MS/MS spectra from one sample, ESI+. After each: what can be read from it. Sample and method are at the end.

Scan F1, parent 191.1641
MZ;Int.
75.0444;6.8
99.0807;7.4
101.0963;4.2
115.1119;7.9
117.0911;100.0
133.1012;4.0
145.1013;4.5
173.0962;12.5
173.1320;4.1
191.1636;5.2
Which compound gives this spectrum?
Likely formula C10H22O3 ([M+H]+, ion C10H23O3+). Eluted at 6.9 min.
Peak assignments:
- 75.0444 = C3H7O2+ (C7H16O lost)
- 99.0807 = C6H11O+ (C4H12O2 lost)
- 101.0963 = C6H13O+ (C4H10O2 lost)
- 115.1119 = C7H15O+ (C3H8O2 lost)
- 117.0911 = C6H13O2+ (C4H10O lost)
- 191.1636 = C10H23O3+ precursor

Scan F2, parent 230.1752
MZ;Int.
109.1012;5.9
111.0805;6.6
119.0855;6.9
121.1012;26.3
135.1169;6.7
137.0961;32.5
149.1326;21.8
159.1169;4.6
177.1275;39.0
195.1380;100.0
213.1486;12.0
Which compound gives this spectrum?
Likely formula C12H20O3 ([M+NH4]+, ion C12H24NO3+). Eluted at 6.9 min.
Peak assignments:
- 109.1012 = C8H13+ (C4H11NO3 lost)
- 111.0805 = C7H11O+ (C5H13NO2 lost)
- 119.0855 = C9H11+ (C3H13NO3 lost)
- 121.1012 = C9H13+ (C3H11NO3 lost)
- 135.1169 = C10H15+ (C2H9NO3 lost)
- 137.0961 = C9H13O+ (C3H11NO2 lost)
- 149.1326 = C11H17+ (CH7NO3 lost)
- 159.1169 = C12H15+ (H9NO3 lost)
- 177.1275 = C12H17O+ (2 H2O + NH3 lost)
- 195.1380 = C12H19O2+ (H2O + NH3 lost)
- 213.1486 = C12H21O3+ (NH3 lost)

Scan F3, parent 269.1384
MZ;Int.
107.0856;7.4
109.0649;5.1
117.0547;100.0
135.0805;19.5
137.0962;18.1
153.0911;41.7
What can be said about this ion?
Tentative composition C14H21O5+. Eluted at 6.9 min.
Peak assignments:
- 107.0856 = C8H11+ (C6H10O5 lost)
- 109.0649 = C7H9O+ (C7H12O4 lost)
- 117.0547 = C5H9O3+ (C9H12O2 lost)
- 135.0805 = C9H11O+ (C5H10O4 lost)
- 137.0962 = C9H13O+ (C5H8O4 lost)
- 153.0911 = C9H13O2+ (C5H8O3 lost)

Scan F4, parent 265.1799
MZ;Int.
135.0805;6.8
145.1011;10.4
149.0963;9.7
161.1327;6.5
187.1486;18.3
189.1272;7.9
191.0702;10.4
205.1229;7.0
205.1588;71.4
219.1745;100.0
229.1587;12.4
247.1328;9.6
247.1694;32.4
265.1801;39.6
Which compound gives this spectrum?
The ion is C16H25O3+. Eluted at 6.9 min.
Peak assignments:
- 135.0805 = C9H11O+ (C7H14O2 lost)
- 145.1011 = C11H13+ (C5H12O3 lost)
- 149.0963 = C10H13O+ (C6H12O2 lost)
- 161.1327 = C12H17+ (C4H8O3 lost)
- 187.1486 = C14H19+ (C2H6O3 lost)
- 189.1272 = C13H17O+ (C3H8O2 lost)
- 205.1229 = C13H17O2+ (C3H8O lost)
- 205.1588 = C14H21O+ (C2H4O2 lost)
- 219.1745 = C15H23O+ (CH2O2 lost)
- 229.1587 = C16H21O+ (2 H2O lost)
- 247.1694 = C16H23O2+ (H2O lost)
- 265.1801 = C16H25O3+ precursor

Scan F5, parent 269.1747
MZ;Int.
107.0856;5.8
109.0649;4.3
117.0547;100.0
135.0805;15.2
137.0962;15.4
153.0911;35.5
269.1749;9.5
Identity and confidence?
The ion is C15H25O4+. Eluted at 6.9 min.
Peak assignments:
- 107.0856 = C8H11+ (C7H14O4 lost)
- 109.0649 = C7H9O+ (C8H16O3 lost)
- 117.0547 = C5H9O3+ (C10H16O lost)
- 135.0805 = C9H11O+ (C6H14O3 lost)
- 137.0962 = C9H13O+ (C6H12O3 lost)
- 153.0911 = C9H13O2+ (C6H12O2 lost)
- 269.1749 = C15H25O4+ precursor
Candidates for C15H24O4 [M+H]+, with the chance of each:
- CCC(C)(C)C(=O)OC1(C)CCC2CC1(C)OC2=O 13%
- OC1CCC2(CC1)OCC(C1CCC3OC3C1)CO2 11%
- CC(=O)OCC1COC(C=C(C)CCC=C(C)C)O1 (in silico) 5%
- OC1CCCC2(C1)OOC1(O2)C2CCCC1CCC2 5%
- not listed 66%

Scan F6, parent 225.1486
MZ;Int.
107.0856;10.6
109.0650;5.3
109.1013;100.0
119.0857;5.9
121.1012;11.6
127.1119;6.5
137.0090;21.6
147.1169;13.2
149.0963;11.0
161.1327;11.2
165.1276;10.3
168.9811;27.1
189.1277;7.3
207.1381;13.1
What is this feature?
The ion is C13H21O3+. Eluted at 6.9 min.
Peak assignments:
- 107.0856 = C8H11+ (C5H10O3 lost)
- 109.0650 = C7H9O+ (C6H12O2 lost)
- 109.1013 = C8H13+ (C5H8O3 lost)
- 119.0857 = C9H11+ (C4H10O3 lost)
- 121.1012 = C9H13+ (C4H8O3 lost)
- 127.1119 = C8H15O+ (C5H6O2 lost)
- 147.1169 = C11H15+ (C2H6O3 lost)
- 149.0963 = C10H13O+ (C3H8O2 lost)
- 161.1327 = C12H17+ (CH2O2 + H2O lost)
- 165.1276 = C11H17O+ (C2H4O2 lost)
- 189.1277 = C13H17O+ (2 H2O lost)
- 207.1381 = C13H19O2+ (H2O lost)

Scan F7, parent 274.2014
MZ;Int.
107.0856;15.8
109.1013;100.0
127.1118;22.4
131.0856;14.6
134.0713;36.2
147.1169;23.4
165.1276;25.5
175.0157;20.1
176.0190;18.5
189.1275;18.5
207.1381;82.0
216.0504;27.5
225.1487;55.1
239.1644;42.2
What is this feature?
Likely formula C14H24O4 ([M+NH4]+, ion C14H28NO4+). Eluted at 6.9 min.
Peak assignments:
- 107.0856 = C8H11+ (C6H17NO4 lost)
- 109.1013 = C8H13+ (C6H15NO4 lost)
- 127.1118 = C8H15O+ (C6H13NO3 lost)
- 131.0856 = C10H11+ (C4H17NO4 lost)
- 147.1169 = C11H15+ (C3H13NO4 lost)
- 165.1276 = C11H17O+ (C3H11NO3 lost)
- 189.1275 = C13H17O+ (CH11NO3 lost)
- 207.1381 = C13H19O2+ (CH9NO2 lost)
- 225.1487 = C13H21O3+ (CH7NO lost)
- 239.1644 = C14H23O3+ (H2O + NH3 lost)

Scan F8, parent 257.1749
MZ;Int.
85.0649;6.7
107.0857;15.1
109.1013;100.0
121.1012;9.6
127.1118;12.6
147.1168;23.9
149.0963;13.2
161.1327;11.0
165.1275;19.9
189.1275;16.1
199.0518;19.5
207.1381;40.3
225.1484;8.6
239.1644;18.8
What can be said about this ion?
Likely formula C14H24O4 ([M+H]+, ion C14H25O4+). Eluted at 6.9 min.
Peak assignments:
- 85.0649 = C5H9O+ (C9H16O3 lost)
- 107.0857 = C8H11+ (C6H14O4 lost)
- 109.1013 = C8H13+ (C6H12O4 lost)
- 121.1012 = C9H13+ (C5H12O4 lost)
- 127.1118 = C8H15O+ (C6H10O3 lost)
- 147.1168 = C11H15+ (C3H10O4 lost)
- 161.1327 = C12H17+ (C2H8O4 lost)
- 165.1275 = C11H17O+ (C3H8O3 lost)
- 189.1275 = C13H17O+ (CH8O3 lost)
- 207.1381 = C13H19O2+ (CH6O2 lost)
- 225.1484 = C13H21O3+ (CH4O lost)
- 239.1644 = C14H23O3+ (H2O lost)

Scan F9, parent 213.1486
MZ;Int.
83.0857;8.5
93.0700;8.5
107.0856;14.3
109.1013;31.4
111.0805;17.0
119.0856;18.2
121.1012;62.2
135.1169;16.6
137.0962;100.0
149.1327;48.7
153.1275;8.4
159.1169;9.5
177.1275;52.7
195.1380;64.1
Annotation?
Level 3: related to the [M+H]+ ion of Loliolide, CC1(C)CC(O)CC2(C)OC(=O)C=C12, with +CH4 (+16.0313 Da). Likely C12H20O3, observed as [M+H]+. The scaffold is a hypothesis. Eluted at 6.9 min.
Peak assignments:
- 93.0700 = C7H9+ (C5H12O3 lost)
- 107.0856 = C8H11+ (C4H10O3 lost)
- 109.1013 = C8H13+ (C4H8O3 lost)
- 111.0805 = C7H11O+ (C5H10O2 lost)
- 119.0856 = C9H11+ (C3H10O3 lost)
- 121.1012 = C9H13+ (C3H8O3 lost)
- 135.1169 = C10H15+ (C2H6O3 lost)
- 137.0962 = C9H13O+ (C3H8O2 lost)
- 149.1327 = C11H17+ (CH2O2 + H2O lost)
- 153.1275 = C10H17O+ (C2H4O2 lost)
- 159.1169 = C12H15+ (3 H2O lost)
- 177.1275 = C12H17O+ (2 H2O lost)
- 195.1380 = C12H19O2+ (H2O lost)

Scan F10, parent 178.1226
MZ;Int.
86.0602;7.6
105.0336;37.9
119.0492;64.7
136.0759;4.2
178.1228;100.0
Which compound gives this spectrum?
Likely formula C11H15NO ([M+H]+, ion C11H16NO+). Eluted at 7.0 min.
Peak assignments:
- 86.0602 = C4H8NO+ (C7H8 lost)
- 105.0336 = C7H5O+ (C4H11N lost)
- 119.0492 = C8H7O+ (C3H9N lost)
- 136.0759 = C8H10NO+ (C3H6 lost)
- 178.1228 = C11H16NO+ precursor

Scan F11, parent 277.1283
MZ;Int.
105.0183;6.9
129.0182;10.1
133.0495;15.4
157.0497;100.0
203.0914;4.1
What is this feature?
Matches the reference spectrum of Triethyl citrate. Formula C12H20O7, ion [M+H]+, structure CCOC(=O)CC(O)(CC(=O)OCC)C(=O)OCC. Eluted at 7.0 min.
Peak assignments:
- 105.0183 = C3H5O4+ (C9H16O3 lost)
- 129.0182 = C5H5O4+ (C7H16O3 lost)
- 133.0495 = C5H9O4+ (C7H12O3 lost)
- 157.0497 = C7H9O4+ (C5H12O3 lost)
- 203.0914 = C9H15O5+ (C3H6O2 lost)

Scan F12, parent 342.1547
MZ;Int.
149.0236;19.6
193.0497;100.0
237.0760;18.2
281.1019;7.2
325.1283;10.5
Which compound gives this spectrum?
Likely formula C16H20O7 ([M+NH4]+, ion C16H24NO7+). Eluted at 7.0 min.
Peak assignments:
- 149.0236 = C8H5O3+ (C8H19NO4 lost)
- 193.0497 = C10H9O4+ (C6H15NO3 lost)
- 237.0760 = C12H13O5+ (C4H11NO2 lost)
- 281.1019 = C14H17O6+ (C2H7NO lost)
- 325.1283 = C16H21O7+ (NH3 lost)
Candidates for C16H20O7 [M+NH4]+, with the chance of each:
- O=C1OCCOCCOCCOCCOC(=O)c2cccc1c2 27%
- O=C1OCCOCCOCCOCCOC(=O)c2ccccc21 8%
- O=C1OCCOCCOCCOCCOC(=O)c2ccc1cc2 4%
- not listed 61%

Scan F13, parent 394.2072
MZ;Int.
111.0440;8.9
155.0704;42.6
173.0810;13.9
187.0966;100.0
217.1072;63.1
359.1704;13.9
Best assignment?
Likely formula C17H28O9 ([M+NH4]+, ion C17H32NO9+). Class: Carboxylic acids and derivatives. Eluted at 7.1 min.
Peak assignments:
- 111.0440 = C6H7O2+
- 155.0704 = C8H11O3+
- 173.0810 = C8H13O4+
- 187.0966 = C9H15O4+
- 217.1072 = C10H17O5+ (C7H15NO4 lost)
- 359.1704 = C17H27O8+ (H2O + NH3 lost)
Candidates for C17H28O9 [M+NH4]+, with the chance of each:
- COC(=O)CCCCC(=O)OCCOCCOC(=O)CCCCC(=O)O (in silico) 14%
- not listed 86%

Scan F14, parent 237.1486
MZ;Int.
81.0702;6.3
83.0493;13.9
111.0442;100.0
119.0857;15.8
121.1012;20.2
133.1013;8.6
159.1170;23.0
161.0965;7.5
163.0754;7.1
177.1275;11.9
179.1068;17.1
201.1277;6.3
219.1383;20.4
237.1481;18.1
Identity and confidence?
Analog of 7-methylidene-10-oxo-4-propan-2-ylundec-5-enoic acid (C=C(C=CC(CCC(=O)O)C(C)C)CCC(C)=O); mass difference -16.0313, -CH4. That gives C14H20O3 ([M+H]+). The formula is firmer than the structure. Eluted at 7.1 min.
Peak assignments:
- 81.0702 = C6H9+ (C8H12O3 lost)
- 111.0442 = C6H7O2+ (C8H14O lost)
- 119.0857 = C9H11+ (C5H10O3 lost)
- 121.1012 = C9H13+ (C5H8O3 lost)
- 133.1013 = C10H13+ (C4H8O3 lost)
- 159.1170 = C12H15+ (C2H6O3 lost)
- 161.0965 = C11H13O+ (C3H8O2 lost)
- 163.0754 = C10H11O2+ (C4H10O lost)
- 177.1275 = C12H17O+ (C2H4O2 lost)
- 179.1068 = C11H15O2+ (C3H6O lost)
- 201.1277 = C14H17O+ (2 H2O lost)
- 219.1383 = C14H19O2+ (H2O lost)
- 237.1481 = C14H21O3+ precursor

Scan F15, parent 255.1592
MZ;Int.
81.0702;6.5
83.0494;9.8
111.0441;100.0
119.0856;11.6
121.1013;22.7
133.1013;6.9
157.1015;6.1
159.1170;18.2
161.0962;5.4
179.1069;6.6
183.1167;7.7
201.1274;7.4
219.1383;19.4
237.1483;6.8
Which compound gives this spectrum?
Likely formula C14H22O4 ([M+H]+, ion C14H23O4+). Eluted at 7.1 min.
Peak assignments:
- 81.0702 = C6H9+ (C8H14O4 lost)
- 83.0494 = C5H7O+ (C9H16O3 lost)
- 111.0441 = C6H7O2+ (C8H16O2 lost)
- 119.0856 = C9H11+ (C5H12O4 lost)
- 121.1013 = C9H13+ (C5H10O4 lost)
- 133.1013 = C10H13+ (C4H10O4 lost)
- 157.1015 = C12H13+ (C2H10O4 lost)
- 159.1170 = C12H15+ (C2H8O4 lost)
- 161.0962 = C11H13O+ (C3H10O3 lost)
- 179.1069 = C11H15O2+ (C3H8O2 lost)
- 183.1167 = C14H15+ (H8O4 lost)
- 201.1274 = C14H17O+ (3 H2O lost)
- 219.1383 = C14H19O2+ (2 H2O lost)
- 237.1483 = C14H21O3+ (H2O lost)

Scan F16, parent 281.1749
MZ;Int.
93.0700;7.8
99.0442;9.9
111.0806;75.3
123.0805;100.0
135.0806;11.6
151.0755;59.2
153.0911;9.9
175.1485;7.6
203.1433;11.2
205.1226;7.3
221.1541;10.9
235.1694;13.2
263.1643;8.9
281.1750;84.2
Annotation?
The ion is C16H25O4+. Eluted at 7.2 min.
Peak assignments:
- 93.0700 = C7H9+ (C9H16O4 lost)
- 99.0442 = C5H7O2+ (C11H18O2 lost)
- 111.0806 = C7H11O+ (C9H14O3 lost)
- 123.0805 = C8H11O+ (C8H14O3 lost)
- 135.0806 = C9H11O+ (C7H14O3 lost)
- 151.0755 = C9H11O2+ (C7H14O2 lost)
- 153.0911 = C9H13O2+ (C7H12O2 lost)
- 175.1485 = C13H19+ (C3H6O4 lost)
- 203.1433 = C14H19O+ (C2H6O3 lost)
- 205.1226 = C13H17O2+ (C3H8O2 lost)
- 221.1541 = C14H21O2+ (C2H4O2 lost)
- 235.1694 = C15H23O2+ (CH2O2 lost)
- 263.1643 = C16H23O3+ (H2O lost)
- 281.1750 = C16H25O4+ precursor

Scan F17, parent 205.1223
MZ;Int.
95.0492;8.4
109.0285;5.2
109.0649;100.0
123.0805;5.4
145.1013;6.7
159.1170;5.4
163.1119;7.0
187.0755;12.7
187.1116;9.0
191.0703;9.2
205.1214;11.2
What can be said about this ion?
The ion is C13H17O2+. Eluted at 7.2 min.
Peak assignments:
- 95.0492 = C6H7O+ (C7H10O lost)
- 109.0285 = C6H5O2+ (C7H12 lost)
- 109.0649 = C7H9O+ (C6H8O lost)
- 123.0805 = C8H11O+ (C5H6O lost)
- 145.1013 = C11H13+ (C2H4O2 lost)
- 159.1170 = C12H15+ (CH2O2 lost)
- 163.1119 = C11H15O+ (C2H2O lost)
- 187.1116 = C13H15O+ (H2O lost)
- 205.1214 = C13H17O2+ precursor

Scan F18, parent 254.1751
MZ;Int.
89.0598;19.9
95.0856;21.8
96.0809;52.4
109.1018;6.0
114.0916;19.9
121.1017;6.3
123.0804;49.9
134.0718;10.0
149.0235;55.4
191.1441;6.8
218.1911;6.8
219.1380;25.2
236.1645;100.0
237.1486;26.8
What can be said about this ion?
The ion is C14H24NO3+. Eluted at 7.2 min.
Peak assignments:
- 95.0856 = C7H11+ (C7H13NO3 lost)
- 96.0809 = C6H10N+ (C8H14O3 lost)
- 109.1018 = C8H13+ (C6H11NO3 lost)
- 114.0916 = C6H12NO+ (C8H12O2 lost)
- 121.1017 = C9H13+ (C5H11NO3 lost)
- 123.0804 = C8H11O+ (C6H13NO2 lost)
- 134.0718 = C9H10O+•
- 191.1441 = C13H19O+ (CH5NO2 lost)
- 219.1380 = C14H19O2+ (H2O + NH3 lost)
- 236.1645 = C14H22NO2+ (H2O lost)
- 237.1486 = C14H21O3+ (NH3 lost)

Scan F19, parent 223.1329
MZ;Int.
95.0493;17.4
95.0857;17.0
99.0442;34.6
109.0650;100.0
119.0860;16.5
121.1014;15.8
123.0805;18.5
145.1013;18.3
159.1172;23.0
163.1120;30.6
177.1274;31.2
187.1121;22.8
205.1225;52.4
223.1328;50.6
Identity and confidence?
The ion is C13H19O3+. Eluted at 7.2 min.
Peak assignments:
- 95.0493 = C6H7O+ (C7H12O2 lost)
- 95.0857 = C7H11+ (C6H8O3 lost)
- 99.0442 = C5H7O2+ (C8H12O lost)
- 109.0650 = C7H9O+ (C6H10O2 lost)
- 119.0860 = C9H11+ (C4H8O3 lost)
- 121.1014 = C9H13+ (C4H6O3 lost)
- 123.0805 = C8H11O+ (C5H8O2 lost)
- 145.1013 = C11H13+ (C2H6O3 lost)
- 159.1172 = C12H15+ (CH2O2 + H2O lost)
- 163.1120 = C11H15O+ (C2H4O2 lost)
- 177.1274 = C12H17O+ (CH2O2 lost)
- 187.1121 = C13H15O+ (2 H2O lost)
- 205.1225 = C13H17O2+ (H2O lost)
- 223.1328 = C13H19O3+ precursor

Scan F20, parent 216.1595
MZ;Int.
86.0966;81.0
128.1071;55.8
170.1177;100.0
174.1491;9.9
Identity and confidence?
C11H21NO3, seen as [M+H]+; assigned to Ethyl 3-(N-butylacetamido)propionate, CCCCN(CCC(=O)OCC)C(C)=O. Eluted at 7.2 min.
Peak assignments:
- 86.0966 = C5H12N+ (C6H10O3 lost)
- 128.1071 = C7H14NO+ (*CN(CCCC)C(C)=O)
- 170.1177 = C9H16NO2+ (C2H6O lost)
- 174.1491 = C9H20NO2+ (C2H2O lost)
Candidates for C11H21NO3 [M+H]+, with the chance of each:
- Ethyl 3-(N-butylacetamido)propionate, CCCCN(CCC(=O)OCC)C(C)=O 96%
- not listed 4%

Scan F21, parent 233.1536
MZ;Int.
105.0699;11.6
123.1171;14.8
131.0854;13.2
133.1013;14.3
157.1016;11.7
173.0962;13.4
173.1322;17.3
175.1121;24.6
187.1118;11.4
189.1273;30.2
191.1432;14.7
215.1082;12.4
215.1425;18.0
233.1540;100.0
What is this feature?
The ion is C15H21O2+. Eluted at 7.2 min.
Peak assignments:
- 105.0699 = C8H9+ (C7H12O2 lost)
- 123.1171 = C9H15+ (C6H6O2 lost)
- 131.0854 = C10H11+ (C5H10O2 lost)
- 133.1013 = C10H13+ (C5H8O2 lost)
- 157.1016 = C12H13+ (C3H8O2 lost)
- 173.0962 = C12H13O+ (C3H8O lost)
- 173.1322 = C13H17+ (C2H4O2 lost)
- 175.1121 = C12H15O+ (C3H6O lost)
- 187.1118 = C13H15O+ (C2H6O lost)
- 189.1273 = C13H17O+ (C2H4O lost)
- 191.1432 = C13H19O+ (C2H2O lost)
- 215.1425 = C15H19O+ (H2O lost)
- 233.1540 = C15H21O2+ precursor

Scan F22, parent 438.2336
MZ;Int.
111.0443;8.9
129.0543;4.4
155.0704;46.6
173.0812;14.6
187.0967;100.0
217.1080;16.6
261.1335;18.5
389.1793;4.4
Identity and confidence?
Likely formula C19H32O10 ([M+NH4]+, ion C19H36NO10+). Eluted at 7.2 min.
Peak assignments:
- 111.0443 = C6H7O2+
- 129.0543 = C6H9O3+
- 155.0704 = C8H11O3+
- 173.0812 = C8H13O4+
- 187.0967 = C9H15O4+
- 217.1080 = C10H17O5+
- 261.1335 = C12H21O6+ (C7H15NO4 lost)

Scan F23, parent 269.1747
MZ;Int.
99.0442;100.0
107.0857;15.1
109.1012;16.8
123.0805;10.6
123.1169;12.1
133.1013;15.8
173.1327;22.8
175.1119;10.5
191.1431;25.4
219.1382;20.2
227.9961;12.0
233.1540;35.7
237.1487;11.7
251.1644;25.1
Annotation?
The ion is C15H25O4+. Eluted at 7.3 min.
Peak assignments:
- 99.0442 = C5H7O2+ (C10H18O2 lost)
- 107.0857 = C8H11+ (C7H14O4 lost)
- 109.1012 = C8H13+ (C7H12O4 lost)
- 123.0805 = C8H11O+ (C7H14O3 lost)
- 123.1169 = C9H15+ (C6H10O4 lost)
- 133.1013 = C10H13+ (C5H12O4 lost)
- 173.1327 = C13H17+ (C2H8O4 lost)
- 175.1119 = C12H15O+ (C3H10O3 lost)
- 191.1431 = C13H19O+ (C2H6O3 lost)
- 219.1382 = C14H19O2+ (CH6O2 lost)
- 233.1540 = C15H21O2+ (2 H2O lost)
- 237.1487 = C14H21O3+ (CH4O lost)
- 251.1644 = C15H23O3+ (H2O lost)

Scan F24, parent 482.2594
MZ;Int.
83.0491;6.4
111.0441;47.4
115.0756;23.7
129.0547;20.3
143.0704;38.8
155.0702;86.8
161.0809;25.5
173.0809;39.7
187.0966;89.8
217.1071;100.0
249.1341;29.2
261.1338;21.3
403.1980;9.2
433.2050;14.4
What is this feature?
Likely formula C21H36O11 ([M+NH4]+, ion C21H40NO11+). Eluted at 7.3 min.
Peak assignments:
- 83.0491 = C5H7O+
- 111.0441 = C6H7O2+
- 115.0756 = C6H11O2+
- 129.0547 = C6H9O3+
- 143.0704 = C7H11O3+
- 155.0702 = C8H11O3+
- 161.0809 = C7H13O4+
- 173.0809 = C8H13O4+
- 187.0966 = C9H15O4+
- 217.1071 = C10H17O5+
- 249.1341 = C11H21O6+
- 261.1338 = C12H21O6+

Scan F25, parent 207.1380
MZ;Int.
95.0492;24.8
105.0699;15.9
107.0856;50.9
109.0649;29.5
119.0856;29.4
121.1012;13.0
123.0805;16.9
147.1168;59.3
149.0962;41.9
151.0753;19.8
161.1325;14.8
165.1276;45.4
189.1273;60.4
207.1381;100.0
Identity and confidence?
The ion is C13H19O2+. Eluted at 7.3 min.
Peak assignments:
- 95.0492 = C6H7O+ (C7H12O lost)
- 105.0699 = C8H9+ (C5H10O2 lost)
- 107.0856 = C8H11+ (C5H8O2 lost)
- 109.0649 = C7H9O+ (C6H10O lost)
- 119.0856 = C9H11+ (C4H8O2 lost)
- 121.1012 = C9H13+ (C4H6O2 lost)
- 123.0805 = C8H11O+ (C5H8O lost)
- 147.1168 = C11H15+ (C2H4O2 lost)
- 149.0962 = C10H13O+ (C3H6O lost)
- 151.0753 = C9H11O2+ (C4H8 lost)
- 161.1325 = C12H17+ (CH2O2 lost)
- 165.1276 = C11H17O+ (C2H2O lost)
- 189.1273 = C13H17O+ (H2O lost)
- 207.1381 = C13H19O2+ precursor
Candidates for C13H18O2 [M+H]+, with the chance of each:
- 4-Oxo-b-ionone, CC(=O)C=CC1=C(C)C(=O)CCC1(C)C 11%
- 3,5,5-trimethyl-4-[(E)-3-oxobut-1-enyl]cyclohex-2-en-1-one, CC(=O)C=CC1C(C)=CC(=O)CC1(C)C 6%
- not listed 83%

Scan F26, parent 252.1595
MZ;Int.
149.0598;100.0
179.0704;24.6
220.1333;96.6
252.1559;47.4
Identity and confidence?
Likely formula C14H21NO3 ([M+H]+, ion C14H22NO3+). Class: Benzene and substituted derivatives. Eluted at 7.3 min.
Peak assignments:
- 149.0598 = C9H9O2+ (C5H13NO lost)
- 179.0704 = C10H11O3+ (C4H11N lost)
- 220.1333 = C13H18NO2+ (CH4O lost)
Candidates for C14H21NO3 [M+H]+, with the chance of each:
- CCN(CC)C(=O)c1cccc(C(OC)OC)c1 (in silico) 14%
- N,N-diethyl-4-methoxy-3-(methoxymethyl)benzamide, CCN(CC)C(=O)c1ccc(OC)c(COC)c1 4%
- not listed 82%

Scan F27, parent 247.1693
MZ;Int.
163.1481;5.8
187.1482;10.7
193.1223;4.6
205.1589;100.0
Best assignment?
The ion is C16H23O2+. Eluted at 7.4 min.
Peak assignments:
- 163.1481 = C12H19+ (C4H4O2 lost)
- 187.1482 = C14H19+ (C2H4O2 lost)
- 193.1223 = C12H17O2+ (C4H6 lost)
- 205.1589 = C14H21O+ (C2H2O lost)

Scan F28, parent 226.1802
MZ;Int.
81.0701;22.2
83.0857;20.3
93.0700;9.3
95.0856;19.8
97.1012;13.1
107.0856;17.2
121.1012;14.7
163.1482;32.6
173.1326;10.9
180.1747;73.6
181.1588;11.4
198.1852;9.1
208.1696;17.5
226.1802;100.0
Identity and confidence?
Level 3: related to the [M+H-H2O]+ ion of Brassylic acid, O=C(O)CCCCCCCCCCCC(=O)O, with +HN -O (-0.9840 Da). That gives C13H24NO2+. Reads as O replaced by NH (such as acid to amide). The formula is firmer than the structure. Eluted at 7.4 min.
Peak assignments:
- 81.0701 = C6H9+ (C7H15NO2 lost)
- 83.0857 = C6H11+ (C7H13NO2 lost)
- 93.0700 = C7H9+ (C6H15NO2 lost)
- 95.0856 = C7H11+ (C6H13NO2 lost)
- 97.1012 = C7H13+ (C6H11NO2 lost)
- 107.0856 = C8H11+ (C5H13NO2 lost)
- 121.1012 = C9H13+ (C4H11NO2 lost)
- 163.1482 = C12H19+ (CH5NO2 lost)
- 173.1326 = C13H17+ (2 H2O + NH3 lost)
- 180.1747 = C12H22N+ (CH2O2 lost)
- 181.1588 = C12H21O+ (CH3NO lost)
- 208.1696 = C13H22NO+ (H2O lost)
- 226.1802 = C13H24NO2+ precursor

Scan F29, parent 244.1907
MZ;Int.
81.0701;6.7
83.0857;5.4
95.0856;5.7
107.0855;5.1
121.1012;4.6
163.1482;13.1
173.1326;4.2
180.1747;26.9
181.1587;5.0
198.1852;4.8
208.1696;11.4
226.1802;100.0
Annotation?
Likely formula C13H25NO3 ([M+H]+, ion C13H26NO3+). Class: Fatty Acyls. Eluted at 7.5 min.
Peak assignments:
- 81.0701 = C6H9+ (C7H17NO3 lost)
- 83.0857 = C6H11+ (C7H15NO3 lost)
- 95.0856 = C7H11+ (C6H15NO3 lost)
- 107.0855 = C8H11+ (C5H15NO3 lost)
- 121.1012 = C9H13+ (C4H13NO3 lost)
- 163.1482 = C12H19+ (CH7NO3 lost)
- 173.1326 = C13H17+ (H9NO3 lost)
- 180.1747 = C12H22N+ (CH2O2 + H2O lost)
- 181.1587 = C12H21O+ (CH5NO2 lost)
- 198.1852 = C12H24NO+ (CH2O2 lost)
- 208.1696 = C13H22NO+ (2 H2O lost)
- 226.1802 = C13H24NO2+ (H2O lost)
Candidates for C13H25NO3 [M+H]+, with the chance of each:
- 13-amino-13-oxotridecanoic acid, NC(=O)CCCCCCCCCCCC(=O)O (in silico) 21%
- not listed 79%

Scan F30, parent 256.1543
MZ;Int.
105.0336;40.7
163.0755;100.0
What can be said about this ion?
The ion is C13H22NO4+. Class: Benzene and substituted derivatives. Eluted at 7.5 min.
Peak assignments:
- 105.0336 = C7H5O+ (C6H17NO3 lost)
- 163.0755 = C10H11O2+ (C3H11NO2 lost)

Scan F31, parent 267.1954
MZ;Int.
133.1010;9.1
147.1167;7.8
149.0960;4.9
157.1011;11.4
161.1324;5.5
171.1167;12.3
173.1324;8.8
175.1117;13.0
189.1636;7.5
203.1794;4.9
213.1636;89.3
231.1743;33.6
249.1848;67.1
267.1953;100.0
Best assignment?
Likely formula C16H26O3 ([M+H]+, ion C16H27O3+). Eluted at 7.5 min.
Peak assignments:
- 133.1010 = C10H13+ (C6H14O3 lost)
- 147.1167 = C11H15+ (C5H12O3 lost)
- 149.0960 = C10H13O+ (C6H14O2 lost)
- 161.1324 = C12H17+ (C4H10O3 lost)
- 171.1167 = C13H15+ (C3H12O3 lost)
- 173.1324 = C13H17+ (C3H10O3 lost)
- 189.1636 = C14H21+ (C2H6O3 lost)
- 203.1794 = C15H23+ (CH2O2 + H2O lost)
- 213.1636 = C16H21+ (3 H2O lost)
- 231.1743 = C16H23O+ (2 H2O lost)
- 249.1848 = C16H25O2+ (H2O lost)
- 267.1953 = C16H27O3+ precursor

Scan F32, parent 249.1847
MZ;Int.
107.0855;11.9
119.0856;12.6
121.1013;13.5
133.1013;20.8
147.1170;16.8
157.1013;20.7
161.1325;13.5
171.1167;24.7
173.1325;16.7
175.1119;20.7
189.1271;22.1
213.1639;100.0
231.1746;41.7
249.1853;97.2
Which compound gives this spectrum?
The ion is C16H25O2+. Eluted at 7.5 min.
Peak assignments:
- 107.0855 = C8H11+ (C8H14O2 lost)
- 119.0856 = C9H11+ (C7H14O2 lost)
- 121.1013 = C9H13+ (C7H12O2 lost)
- 133.1013 = C10H13+ (C6H12O2 lost)
- 147.1170 = C11H15+ (C5H10O2 lost)
- 161.1325 = C12H17+ (C4H8O2 lost)
- 171.1167 = C13H15+ (C3H10O2 lost)
- 173.1325 = C13H17+ (C3H8O2 lost)
- 175.1119 = C12H15O+ (C4H10O lost)
- 189.1271 = C13H17O+ (C3H8O lost)
- 213.1639 = C16H21+ (2 H2O lost)
- 231.1746 = C16H23O+ (H2O lost)
- 249.1853 = C16H25O2+ precursor

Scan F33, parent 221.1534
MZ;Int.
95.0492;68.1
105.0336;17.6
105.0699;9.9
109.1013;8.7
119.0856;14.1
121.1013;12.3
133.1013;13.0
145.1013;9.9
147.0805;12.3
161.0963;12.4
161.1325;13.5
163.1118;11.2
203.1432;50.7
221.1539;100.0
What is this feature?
The ion is C14H21O2+. Eluted at 7.5 min.
Peak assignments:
- 95.0492 = C6H7O+ (C8H14O lost)
- 105.0336 = C7H5O+ (C7H16O lost)
- 105.0699 = C8H9+ (C6H12O2 lost)
- 109.1013 = C8H13+ (C6H8O2 lost)
- 119.0856 = C9H11+ (C5H10O2 lost)
- 121.1013 = C9H13+ (C5H8O2 lost)
- 133.1013 = C10H13+ (C4H8O2 lost)
- 145.1013 = C11H13+ (C3H8O2 lost)
- 147.0805 = C10H11O+ (C4H10O lost)
- 161.0963 = C11H13O+ (C3H8O lost)
- 161.1325 = C12H17+ (C2H4O2 lost)
- 163.1118 = C11H15O+ (C3H6O lost)
- 203.1432 = C14H19O+ (H2O lost)
- 221.1539 = C14H21O2+ precursor

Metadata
Source given for the study: environmental samples
Instrument: Q Exactive
Sample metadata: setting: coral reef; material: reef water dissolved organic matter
Data set: Moorea2021 Diel PearlJam Recharge
